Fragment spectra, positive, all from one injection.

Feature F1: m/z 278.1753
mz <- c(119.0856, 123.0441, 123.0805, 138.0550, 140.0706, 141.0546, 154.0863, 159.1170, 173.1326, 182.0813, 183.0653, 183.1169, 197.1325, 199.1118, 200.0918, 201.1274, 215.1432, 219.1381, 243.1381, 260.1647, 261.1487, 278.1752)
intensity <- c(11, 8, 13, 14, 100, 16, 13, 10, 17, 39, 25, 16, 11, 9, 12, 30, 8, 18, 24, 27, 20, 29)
ann <- c("C9H11+", "C7H7O2+", "C8H11O+", "C7H8NO2+", "C7H10NO2+", "C7H9O3+", "C8H12NO2+", "C12H15+", "C13H17+", "C9H12NO3+", NA, "C14H15+", "C15H17+", "C14H15O+", NA, "C14H17O+", "C15H19O+", "C14H19O2+", "C16H19O2+", "C16H22NO2+", "C16H21O3+", "precursor")
-> Ion formula C16H24NO3+; adduct and structure open. Estimated probability 1.00. It comes off at 4.5 min.

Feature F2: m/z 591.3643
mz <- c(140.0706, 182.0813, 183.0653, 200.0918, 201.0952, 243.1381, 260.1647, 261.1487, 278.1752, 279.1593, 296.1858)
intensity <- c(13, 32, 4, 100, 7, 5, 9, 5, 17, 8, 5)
ann <- c("C7H10NO2+", "C9H12NO3+", "C9H11O4+", "C9H14NO4+", NA, "C16H19O2+", "C16H22NO2+", "C16H21O3+", "C16H24NO3+", "C16H23O4+", "C16H26NO4+")
-> Ion formula C32H51N2O8+; adduct and structure open. Estimated probability 0.98. It comes off at 4.5 min.

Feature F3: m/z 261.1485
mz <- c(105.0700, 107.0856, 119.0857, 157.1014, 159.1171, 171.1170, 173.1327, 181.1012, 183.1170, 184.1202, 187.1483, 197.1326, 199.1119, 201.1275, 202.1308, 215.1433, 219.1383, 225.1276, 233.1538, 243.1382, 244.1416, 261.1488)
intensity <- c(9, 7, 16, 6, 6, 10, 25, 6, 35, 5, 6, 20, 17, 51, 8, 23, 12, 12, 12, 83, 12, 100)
ann <- c("C8H9+", "C8H11+", "C9H11+", "C12H13+", "C12H15+", "C13H15+", "C13H17+", NA, "C14H15+", NA, "C14H19+", "C15H17+", NA, "C14H17O+", NA, "C15H19O+", "C14H19O2+", "C16H17O+", "C15H21O2+", "C16H19O2+", NA, "precursor")
-> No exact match. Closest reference: Terrecyclic Acid, C=C1C(=O)CC2C3CCC(C(=O)O)C12CC3(C)C ([M+H]+ 249.1485), shifted by +12.0000 (+C). So [M+H]+ of C16H20O3. The scaffold is a hypothesis. Co-elutes with F1, which gives this ion as a fragment: possibly formed in the source. It comes off at 4.5 min.

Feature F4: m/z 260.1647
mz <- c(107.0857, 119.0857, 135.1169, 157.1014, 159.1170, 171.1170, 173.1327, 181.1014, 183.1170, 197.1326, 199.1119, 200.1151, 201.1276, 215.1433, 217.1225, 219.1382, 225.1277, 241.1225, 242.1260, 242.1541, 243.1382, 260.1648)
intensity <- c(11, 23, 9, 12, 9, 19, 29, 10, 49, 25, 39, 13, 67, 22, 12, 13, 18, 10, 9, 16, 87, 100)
ann <- c("C8H11+", "C9H11+", "C10H15+", "C12H13+", "C12H15+", "C13H15+", "C13H17+", "C14H13+", "C14H15+", "C15H17+", "C14H15O+", NA, "C14H17O+", "C15H19O+", "C14H17O2+", "C14H19O2+", "C16H17O+", NA, NA, "C16H20NO+", "C16H19O2+", "precursor")
-> Ion formula C16H22NO2+; adduct and structure open. Estimated probability 0.99. Possibly an in-source product of F1. It comes off at 4.5 min.

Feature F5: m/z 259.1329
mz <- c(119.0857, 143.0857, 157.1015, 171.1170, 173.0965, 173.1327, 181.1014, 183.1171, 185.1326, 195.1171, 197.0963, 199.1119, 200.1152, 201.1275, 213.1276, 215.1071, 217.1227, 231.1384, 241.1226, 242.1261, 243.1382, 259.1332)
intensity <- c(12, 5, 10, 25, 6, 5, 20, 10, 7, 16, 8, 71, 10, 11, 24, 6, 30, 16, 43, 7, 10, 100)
ann <- c("C9H11+", "C11H11+", "C12H13+", "C13H15+", "C12H13O+", "C13H17+", "C14H13+", "C14H15+", "C14H17+", "C15H15+", "C14H13O+", "C14H15O+", NA, "C14H17O+", "C15H17O+", "C14H15O2+", "C14H17O2+", "C15H19O2+", "C16H17O2+", NA, NA, "precursor")
-> Ion formula C16H19O3+; adduct and structure open. Estimated probability 1.00. It comes off at 4.5 min.

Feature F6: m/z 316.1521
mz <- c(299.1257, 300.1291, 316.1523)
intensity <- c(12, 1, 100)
ann <- c("C16H20NaO4+", NA, "precursor")
-> Ion formula C16H23NNaO4+; adduct and structure open. Estimated probability 0.95. It comes off at 4.6 min.

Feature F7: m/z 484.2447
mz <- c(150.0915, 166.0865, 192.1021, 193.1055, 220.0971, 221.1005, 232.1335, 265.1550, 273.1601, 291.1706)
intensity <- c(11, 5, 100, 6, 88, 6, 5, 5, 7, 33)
ann <- c("C9H12NO+", "C9H12NO2+", "C11H14NO2+", NA, "C12H14NO3+", NA, "C14H18NO2+", "C14H21N2O3+", "C16H21N2O2+", "C16H23N2O3+")
-> Likely formula C26H33N3O6 ([M+H]+, ion C26H34N3O6+). Estimated probability 0.99. It comes off at 4.6 min.

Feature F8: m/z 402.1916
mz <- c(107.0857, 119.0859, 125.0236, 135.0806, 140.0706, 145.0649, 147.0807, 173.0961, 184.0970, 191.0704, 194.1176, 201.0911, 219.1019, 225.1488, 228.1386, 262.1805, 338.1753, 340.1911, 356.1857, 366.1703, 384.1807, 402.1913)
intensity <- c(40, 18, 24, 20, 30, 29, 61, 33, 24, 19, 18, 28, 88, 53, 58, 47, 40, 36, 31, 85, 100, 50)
ann <- c("C8H11+", "C9H11+", "C6H5O3+", "C9H11O+", "C7H10NO2+", "C10H9O+", "C10H11O+", "C12H13O+", "C9H14NO3+", "C11H11O3+", "C11H16NO2+", "C13H13O2+", "C13H15O3+", "C13H21O3+", "C15H18NO+", "C16H24NO2+", "C21H24NO3+", "C21H26NO3+", "C21H26NO4+", "C22H24NO4+", "C22H26NO5+", "precursor")
-> Ion formula C22H28NO6+; adduct and structure open. Estimated probability 0.99. It comes off at 4.6 min.

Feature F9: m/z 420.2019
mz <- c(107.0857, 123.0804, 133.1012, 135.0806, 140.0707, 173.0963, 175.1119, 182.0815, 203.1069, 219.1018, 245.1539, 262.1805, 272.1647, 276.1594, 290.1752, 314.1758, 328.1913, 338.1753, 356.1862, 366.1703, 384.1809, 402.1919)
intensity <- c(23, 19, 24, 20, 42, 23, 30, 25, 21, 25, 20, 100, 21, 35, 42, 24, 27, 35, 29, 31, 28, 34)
ann <- c("C8H11+", "C8H11O+", "C10H13+", "C9H11O+", "C7H10NO2+", "C12H13O+", "C12H15O+", "C9H12NO3+", "C13H15O2+", "C13H15O3+", "C16H21O2+", "C16H24NO2+", "C17H22NO2+", "C16H22NO3+", "C17H24NO3+", "C19H24NO3+", "C20H26NO3+", "C21H24NO3+", "C21H26NO4+", "C22H24NO4+", "C22H26NO5+", "C22H28NO6+")
-> Likely formula C22H29NO7 ([M+H]+, ion C22H30NO7+). Estimated probability 0.94. It comes off at 4.6 min.
Candidates for C22H29NO7 [M+H]+, with the chance of each: CCC1C2CN(C(=CC(=O)O)C3CC(C)C(=O)O3)CCCC2OC12C=C(C)C(=O)O2 0.30; CCC1C2C(=O)CCC(C3CC(C)C(=O)O3)NC(=O)CCC2OC12C=C(C)C(=O)O2 0.23; CCC12OC13CCCCN(C3=O)C(C1CC(C)C(=O)O1)CC(=O)C1C(C)C(=O)OC12 0.03; not listed 0.44

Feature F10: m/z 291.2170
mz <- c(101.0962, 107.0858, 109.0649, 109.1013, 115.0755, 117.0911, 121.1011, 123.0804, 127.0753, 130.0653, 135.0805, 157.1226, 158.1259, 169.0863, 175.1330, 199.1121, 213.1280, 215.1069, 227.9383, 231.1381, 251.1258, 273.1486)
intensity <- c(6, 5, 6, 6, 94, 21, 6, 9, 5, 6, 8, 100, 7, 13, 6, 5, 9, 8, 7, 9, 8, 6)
ann <- c("C6H13O+", "C8H11+", "C7H9O+", "C8H13+", "C6H11O2+", "C6H13O2+", "C9H13+", "C8H11O+", "C7H11O2+", NA, "C9H11O+", "C9H17O2+", NA, NA, "C9H19O3+", NA, NA, NA, NA, NA, NA, NA)
-> Likely formula C15H30O5 ([M+H]+, ion C15H31O5+). Estimated probability 0.91. It comes off at 4.7 min.

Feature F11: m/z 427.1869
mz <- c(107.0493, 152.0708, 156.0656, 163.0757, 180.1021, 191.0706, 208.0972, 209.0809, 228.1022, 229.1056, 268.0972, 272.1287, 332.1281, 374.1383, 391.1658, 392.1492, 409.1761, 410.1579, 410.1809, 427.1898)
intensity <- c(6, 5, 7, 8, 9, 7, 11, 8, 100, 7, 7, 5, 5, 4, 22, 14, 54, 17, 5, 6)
ann <- c("C7H7O+", "C8H10NO2+", "C7H10NO3+", "C10H11O2+", "C10H14NO2+", "C11H11O3+", "C11H14NO3+", "C11H13O4+", "C14H14NO2+", NA, "C16H14NO3+", "C16H18NO3+", "C21H18NO3+", "C23H20NO4+", "C23H23N2O4+", "C23H22NO5+", "C23H25N2O5+", "C23H24NO6+", NA, "precursor")
-> Likely formula C23H26N2O6 ([M+H]+, ion C23H27N2O6+). Estimated probability 0.85. It comes off at 4.7 min.

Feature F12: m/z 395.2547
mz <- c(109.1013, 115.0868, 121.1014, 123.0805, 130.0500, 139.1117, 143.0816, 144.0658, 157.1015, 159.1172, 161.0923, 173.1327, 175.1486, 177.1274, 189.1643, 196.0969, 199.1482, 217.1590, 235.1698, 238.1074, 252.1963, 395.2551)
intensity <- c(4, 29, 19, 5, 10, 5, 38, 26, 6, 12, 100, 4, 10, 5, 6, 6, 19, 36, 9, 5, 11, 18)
ann <- c("C8H13+", "C5H11N2O+", "C9H13+", "C8H11O+", "C5H8NO3+", "C9H15O+", "C6H11N2O2+", "C6H10NO3+", "C12H13+", "C12H15+", "C6H13N2O3+", "C13H17+", "C13H19+", "C12H17O+", "C14H21+", "C10H14NO3+", "C15H19+", "C15H21O+", "C15H23O2+", "C12H16NO4+", "C15H26NO2+", "precursor")
-> Tentative composition C21H35N2O5+. Estimated probability 0.78. It comes off at 4.7 min.

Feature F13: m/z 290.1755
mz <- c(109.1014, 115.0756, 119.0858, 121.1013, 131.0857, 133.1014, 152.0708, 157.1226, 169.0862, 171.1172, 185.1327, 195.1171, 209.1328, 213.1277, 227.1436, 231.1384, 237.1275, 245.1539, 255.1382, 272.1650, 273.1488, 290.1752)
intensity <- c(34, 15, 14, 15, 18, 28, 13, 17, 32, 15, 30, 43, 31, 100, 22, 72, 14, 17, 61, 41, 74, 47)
ann <- c("C8H13+", "C6H11O2+", "C9H11+", "C9H13+", "C10H11+", "C10H13+", "C8H10NO2+", "C9H17O2+", "C9H13O3+", "C13H15+", "C14H17+", "C15H15+", "C16H17+", "C15H17O+", "C16H19O+", "C15H19O2+", "C17H17O+", "C16H21O2+", "C17H19O2+", "C17H22NO2+", "C17H21O3+", "precursor")
-> Ion formula C17H24NO3+; adduct and structure open. Estimated probability 1.00. It comes off at 4.8 min.

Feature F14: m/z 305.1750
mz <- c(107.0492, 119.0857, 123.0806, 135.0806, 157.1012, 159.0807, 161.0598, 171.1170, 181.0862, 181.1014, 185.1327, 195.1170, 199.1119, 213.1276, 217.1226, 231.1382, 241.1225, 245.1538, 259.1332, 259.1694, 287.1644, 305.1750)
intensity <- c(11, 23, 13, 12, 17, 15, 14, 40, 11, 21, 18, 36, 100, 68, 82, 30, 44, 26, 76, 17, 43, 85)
ann <- c("C7H7O+", "C9H11+", "C8H11O+", "C9H11O+", "C12H13+", "C11H11O+", "C10H9O2+", "C13H15+", "C10H13O3+", NA, "C14H17+", "C15H15+", "C14H15O+", "C15H17O+", "C14H17O2+", "C15H19O2+", "C16H17O2+", "C16H21O2+", "C16H19O3+", "C17H23O2+", "C18H23O3+", "precursor")
-> Ion formula C18H25O4+; adduct and structure open. Estimated probability 1.00. It comes off at 4.8 min.

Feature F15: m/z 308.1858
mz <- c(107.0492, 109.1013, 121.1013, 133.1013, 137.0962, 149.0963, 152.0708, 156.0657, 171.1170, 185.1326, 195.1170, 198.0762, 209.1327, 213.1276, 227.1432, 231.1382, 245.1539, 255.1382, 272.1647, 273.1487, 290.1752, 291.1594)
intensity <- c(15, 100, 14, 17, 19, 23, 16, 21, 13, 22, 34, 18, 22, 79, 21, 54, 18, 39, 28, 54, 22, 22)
ann <- c("C7H7O+", "C8H13+", "C9H13+", "C10H13+", "C9H13O+", "C10H13O+", "C8H10NO2+", "C7H10NO3+", "C13H15+", "C14H17+", "C15H15+", "C9H12NO4+", "C16H17+", "C15H17O+", "C16H19O+", "C15H19O2+", "C16H21O2+", "C17H19O2+", "C17H22NO2+", "C17H21O3+", "C17H24NO3+", "C17H23O4+")
-> Ion formula C17H26NO4+; adduct and structure open. Estimated probability 1.00. It comes off at 4.8 min.

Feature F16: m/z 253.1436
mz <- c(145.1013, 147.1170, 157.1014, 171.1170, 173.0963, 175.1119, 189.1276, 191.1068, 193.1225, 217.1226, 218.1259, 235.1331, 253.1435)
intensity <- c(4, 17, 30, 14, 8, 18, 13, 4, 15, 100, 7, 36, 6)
ann <- c("C11H13+", "C11H15+", "C12H13+", "C13H15+", NA, "C12H15O+", "C13H17O+", "C12H15O2+", "C12H17O2+", "C14H17O2+", NA, "C14H19O3+", "precursor")
-> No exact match. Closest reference: 10,12-dihydroxy-9-methyl-4,13-dimethylene-6-oxatricyclo[7.4.0.0<3,7>]tridecan- 5-one, C=C1C(=O)OC2CC3(C)C(O)CC(O)C(=C)C3CC12 ([M+H]+ 265.1434), shifted by -12.0000 (-C). Formula C14H20O4, [M+H]+. The formula is firmer than the structure. It comes off at 4.8 min.

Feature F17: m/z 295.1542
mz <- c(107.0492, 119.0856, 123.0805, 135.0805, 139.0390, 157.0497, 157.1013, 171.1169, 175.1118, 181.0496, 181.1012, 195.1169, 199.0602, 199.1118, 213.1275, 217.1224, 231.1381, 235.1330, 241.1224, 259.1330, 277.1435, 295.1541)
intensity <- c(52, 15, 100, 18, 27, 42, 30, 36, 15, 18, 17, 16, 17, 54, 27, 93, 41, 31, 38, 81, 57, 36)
ann <- c("C7H7O+", "C9H11+", "C8H11O+", "C9H11O+", "C7H7O3+", "C7H9O4+", "C12H13+", "C13H15+", "C12H15O+", "C9H9O4+", "C14H13+", "C15H15+", "C9H11O5+", "C14H15O+", "C15H17O+", "C14H17O2+", "C15H19O2+", "C14H19O3+", "C16H17O2+", "C16H19O3+", "C16H21O4+", "precursor")
-> Ion formula C16H23O5+; adduct and structure open. Estimated probability 1.00. It comes off at 4.9 min.

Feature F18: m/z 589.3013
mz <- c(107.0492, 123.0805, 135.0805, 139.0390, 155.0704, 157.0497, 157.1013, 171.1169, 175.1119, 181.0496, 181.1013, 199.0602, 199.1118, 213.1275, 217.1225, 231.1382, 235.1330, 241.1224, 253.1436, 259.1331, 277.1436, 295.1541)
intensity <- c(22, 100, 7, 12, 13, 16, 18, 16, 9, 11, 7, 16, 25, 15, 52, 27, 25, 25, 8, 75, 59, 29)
ann <- c("C7H7O+", "C8H11O+", "C9H11O+", "C7H7O3+", "C8H11O3+", "C7H9O4+", "C12H13+", "C13H15+", "C12H15O+", "C9H9O4+", "C14H13+", "C9H11O5+", "C14H15O+", "C15H17O+", "C14H17O2+", "C15H19O2+", "C14H19O3+", "C16H17O2+", "C14H21O4+", "C16H19O3+", "C16H21O4+", "C16H23O5+")
-> Ion formula C32H45O10+; adduct and structure open. Estimated probability 0.95. It comes off at 4.9 min.

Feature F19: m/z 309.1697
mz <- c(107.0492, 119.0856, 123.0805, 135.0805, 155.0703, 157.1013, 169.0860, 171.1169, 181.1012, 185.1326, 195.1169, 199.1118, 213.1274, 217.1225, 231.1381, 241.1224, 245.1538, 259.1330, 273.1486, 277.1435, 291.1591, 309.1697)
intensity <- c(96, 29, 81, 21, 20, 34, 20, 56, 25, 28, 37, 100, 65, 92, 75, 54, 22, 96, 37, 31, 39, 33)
ann <- c("C7H7O+", "C9H11+", "C8H11O+", "C9H11O+", "C8H11O3+", "C12H13+", "C9H13O3+", "C13H15+", "C14H13+", "C14H17+", "C15H15+", "C14H15O+", "C15H17O+", "C14H17O2+", "C15H19O2+", "C16H17O2+", "C16H21O2+", "C16H19O3+", "C17H21O3+", "C16H21O4+", "C17H23O4+", "precursor")
-> Ion formula C17H25O5+; adduct and structure open. Estimated probability 1.00. It comes off at 4.9 min.

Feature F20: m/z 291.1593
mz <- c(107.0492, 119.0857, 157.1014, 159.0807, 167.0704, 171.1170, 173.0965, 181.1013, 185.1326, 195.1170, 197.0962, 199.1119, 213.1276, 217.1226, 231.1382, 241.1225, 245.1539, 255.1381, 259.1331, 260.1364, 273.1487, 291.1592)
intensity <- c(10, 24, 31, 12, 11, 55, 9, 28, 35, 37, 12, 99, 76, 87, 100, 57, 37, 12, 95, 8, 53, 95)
ann <- c("C7H7O+", "C9H11+", "C12H13+", "C11H11O+", "C9H11O3+", "C13H15+", "C12H13O+", "C14H13+", "C14H17+", "C15H15+", "C14H13O+", "C14H15O+", "C15H17O+", "C14H17O2+", "C15H19O2+", "C16H17O2+", "C16H21O2+", "C17H19O2+", "C16H19O3+", NA, "C17H21O3+", "precursor")
-> Ion formula C17H23O4+; adduct and structure open. Estimated probability 1.00. Co-elutes with F19, which gives this ion as a fragment: possibly formed in the source. It comes off at 4.9 min.

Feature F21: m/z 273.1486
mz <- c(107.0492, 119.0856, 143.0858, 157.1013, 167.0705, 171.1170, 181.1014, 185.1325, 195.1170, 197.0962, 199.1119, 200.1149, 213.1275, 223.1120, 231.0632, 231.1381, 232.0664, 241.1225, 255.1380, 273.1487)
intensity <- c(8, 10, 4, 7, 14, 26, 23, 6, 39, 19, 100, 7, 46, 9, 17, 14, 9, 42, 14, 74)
ann <- c("C7H7O+", "C9H11+", "C11H11+", "C12H13+", "C9H11O3+", "C13H15+", "C14H13+", "C14H17+", "C15H15+", "C14H13O+", "C14H15O+", NA, "C15H17O+", "C16H15O+", NA, "C15H19O2+", NA, "C16H17O2+", "C17H19O2+", "precursor")
-> Ion formula C17H21O3+; adduct and structure open. Estimated probability 1.00. Possibly an in-source product of F19. It comes off at 4.9 min.

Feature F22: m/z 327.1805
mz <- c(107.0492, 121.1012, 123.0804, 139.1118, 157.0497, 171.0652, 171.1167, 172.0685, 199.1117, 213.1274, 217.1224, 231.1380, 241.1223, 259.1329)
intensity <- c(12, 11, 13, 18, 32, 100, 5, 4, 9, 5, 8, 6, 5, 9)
ann <- c("C7H7O+", "C9H13+", "C8H11O+", "C9H15O+", "C7H9O4+", "C8H11O4+", "C13H15+", NA, "C14H15O+", "C15H17O+", "C14H17O2+", "C15H19O2+", "C16H17O2+", "C16H19O3+")
-> Tentative composition C17H27O6+. Estimated probability 0.84. It comes off at 4.9 min.

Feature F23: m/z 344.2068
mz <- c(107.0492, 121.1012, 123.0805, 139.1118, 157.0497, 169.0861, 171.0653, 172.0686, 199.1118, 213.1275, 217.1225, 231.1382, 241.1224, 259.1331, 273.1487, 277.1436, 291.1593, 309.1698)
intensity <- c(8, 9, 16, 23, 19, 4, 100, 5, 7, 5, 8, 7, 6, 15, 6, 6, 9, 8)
ann <- c("C7H7O+", "C9H13+", "C8H11O+", "C9H15O+", "C7H9O4+", "C9H13O3+", "C8H11O4+", NA, "C14H15O+", "C15H17O+", "C14H17O2+", "C15H19O2+", "C16H17O2+", "C16H19O3+", "C17H21O3+", "C16H21O4+", "C17H23O4+", "C17H25O5+")
-> Likely formula C17H26O6 ([M+NH4]+, ion C17H30NO6+). Estimated probability 0.99. It comes off at 4.9 min.

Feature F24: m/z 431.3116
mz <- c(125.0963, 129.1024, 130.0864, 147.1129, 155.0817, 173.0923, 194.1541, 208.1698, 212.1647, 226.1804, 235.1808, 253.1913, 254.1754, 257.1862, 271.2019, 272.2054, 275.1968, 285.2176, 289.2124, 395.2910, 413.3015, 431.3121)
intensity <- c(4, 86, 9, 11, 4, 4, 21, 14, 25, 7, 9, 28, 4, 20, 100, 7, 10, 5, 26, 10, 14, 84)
ann <- c("C8H13O+", "C6H13N2O+", "C6H12NO2+", "C6H15N2O2+", "C7H11N2O2+", "C7H13N2O3+", "C12H20NO+", "C13H22NO+", "C12H22NO2+", "C13H24NO2+", "C14H23N2O+", "C14H25N2O2+", "C14H24NO3+", "C13H25N2O3+", "C14H27N2O3+", NA, "C13H27N2O4+", "C15H29N2O3+", "C14H29N2O4+", "C22H39N2O4+", "C22H41N2O5+", "precursor")
-> Ion formula C22H43N2O6+; adduct and structure open. Estimated probability 1.00. It comes off at 4.9 min.

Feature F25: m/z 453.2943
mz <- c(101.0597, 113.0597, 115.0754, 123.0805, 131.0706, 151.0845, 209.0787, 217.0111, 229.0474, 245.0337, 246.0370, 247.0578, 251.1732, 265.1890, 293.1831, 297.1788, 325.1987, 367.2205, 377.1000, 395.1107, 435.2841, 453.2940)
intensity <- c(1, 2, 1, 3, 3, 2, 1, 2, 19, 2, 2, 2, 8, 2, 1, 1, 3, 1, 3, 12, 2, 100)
ann <- c("C5H9O2+", "C6H9O2+", "C6H11O2+", "C8H11O+", "C6H11O3+", "C6H12N2NaO+", "C9H14NaO4+", NA, NA, NA, NA, NA, "C12H24N2NaO2+", "C13H26N2NaO2+", "C14H26N2NaO3+", "C13H26N2NaO4+", "C16H30NaO5+", "C17H32N2NaO5+", NA, NA, "C22H40N2NaO5+", "precursor")
-> Likely formula C22H42N2O6 ([M+Na]+, ion C22H42N2NaO6+). Likely class: Carboxylic acids and derivatives. This ion alone may not settle the call. Estimated probability 0.93. It comes off at 5.0 min.

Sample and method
Organism: Streptomyces sp.
Instrument: Q Exactive
Medium: ISP-2 agar
Time: 14 days
Extract: methanol
Material: culture extract
Method: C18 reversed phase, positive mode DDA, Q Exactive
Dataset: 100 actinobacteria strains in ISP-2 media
